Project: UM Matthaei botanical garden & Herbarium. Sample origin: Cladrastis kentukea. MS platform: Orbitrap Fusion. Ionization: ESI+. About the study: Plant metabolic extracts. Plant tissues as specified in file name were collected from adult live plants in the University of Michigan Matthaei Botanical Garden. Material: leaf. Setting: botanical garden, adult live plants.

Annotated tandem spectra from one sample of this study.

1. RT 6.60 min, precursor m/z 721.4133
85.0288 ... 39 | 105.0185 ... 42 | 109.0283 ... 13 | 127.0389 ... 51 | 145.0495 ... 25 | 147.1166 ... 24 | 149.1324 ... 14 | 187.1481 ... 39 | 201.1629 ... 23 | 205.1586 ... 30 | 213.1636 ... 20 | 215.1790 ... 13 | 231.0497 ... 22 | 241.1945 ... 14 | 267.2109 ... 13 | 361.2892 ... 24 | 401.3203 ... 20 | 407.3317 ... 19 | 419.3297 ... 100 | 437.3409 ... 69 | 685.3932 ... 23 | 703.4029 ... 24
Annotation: Ion C39H61O12+, likely [M+H]+ of C39H60O12; structure open. Confidence 0.96.
Peak assignments: 703.4029 = C39H59O11+; 685.3932 = C39H57O10+; 437.3409 = C30H45O2+; 419.3297 = C30H43O+; 407.3317 = C29H43O+; 401.3203 = C30H41+; 361.2892 = C27H37+; 267.2109 = C20H27+; 241.1945 = C18H25+; 231.0497 = C9H11O7+; 215.1790 = C16H23+; 213.1636 = C16H21+; 205.1586 = C14H21O+; 201.1629 = C15H21+; 187.1481 = C14H19+; 149.1324 = C11H17+; 147.1166 = C11H15+; 145.0495 = C6H9O4+; 127.0389 = C6H7O3+; 109.0283 = C6H5O2+; 105.0185 = C3H5O4+; 85.0288 = C4H5O2+

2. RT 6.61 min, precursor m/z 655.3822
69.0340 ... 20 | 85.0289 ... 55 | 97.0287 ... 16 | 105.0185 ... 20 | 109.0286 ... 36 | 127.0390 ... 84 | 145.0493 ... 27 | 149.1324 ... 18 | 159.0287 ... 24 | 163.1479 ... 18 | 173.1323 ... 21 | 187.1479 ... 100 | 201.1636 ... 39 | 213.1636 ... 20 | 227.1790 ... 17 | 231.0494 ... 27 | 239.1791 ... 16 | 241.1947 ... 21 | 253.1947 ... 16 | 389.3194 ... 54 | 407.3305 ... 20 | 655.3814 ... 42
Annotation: Ion formula C38H55O9+; adduct and structure open. Another ion of the same compound would help confirm this. Confidence 0.93.
Peak assignments: 655.3814 = C38H55O9+ precursor; 407.3305 = C29H43O+; 389.3194 = C29H41+; 253.1947 = C19H25+; 241.1947 = C18H25+; 239.1791 = C18H23+; 231.0494 = C9H11O7+; 227.1790 = C17H23+; 213.1636 = C16H21+; 201.1636 = C15H21+; 187.1479 = C14H19+; 173.1323 = C13H17+; 163.1479 = C12H19+; 159.0287 = C6H7O5+; 149.1324 = C11H17+; 145.0493 = C6H9O4+; 127.0390 = C6H7O3+; 109.0286 = C6H5O2+; 105.0185 = C3H5O4+; 97.0287 = C5H5O2+; 85.0289 = C4H5O2+; 69.0340 = C4H5O+

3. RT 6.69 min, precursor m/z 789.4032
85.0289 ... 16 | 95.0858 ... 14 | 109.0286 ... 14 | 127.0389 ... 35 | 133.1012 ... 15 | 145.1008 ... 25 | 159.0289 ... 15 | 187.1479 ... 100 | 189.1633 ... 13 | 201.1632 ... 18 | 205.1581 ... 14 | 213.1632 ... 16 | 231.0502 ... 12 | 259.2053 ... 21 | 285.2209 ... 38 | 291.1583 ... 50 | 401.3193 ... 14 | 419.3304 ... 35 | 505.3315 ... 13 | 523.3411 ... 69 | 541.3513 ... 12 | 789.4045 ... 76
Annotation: Ion formula C42H61O14+; adduct and structure open. Confidence 0.94.
Peak assignments: 789.4045 = C42H61O14+ precursor; 541.3513 = C33H49O6+; 523.3411 = C33H47O5+; 505.3315 = C33H45O4+; 419.3304 = C30H43O+; 401.3193 = C30H41+; 291.1583 = C17H23O4+; 285.2209 = C20H29O+; 259.2053 = C18H27O+; 231.0502 = C9H11O7+; 213.1632 = C16H21+; 205.1581 = C14H21O+; 201.1632 = C15H21+; 189.1633 = C14H21+; 187.1479 = C14H19+; 159.0289 = C6H7O5+; 145.1008 = C11H13+; 133.1012 = C10H13+; 127.0389 = C6H7O3+; 109.0286 = C6H5O2+; 95.0858 = C7H11+; 85.0289 = C4H5O2+
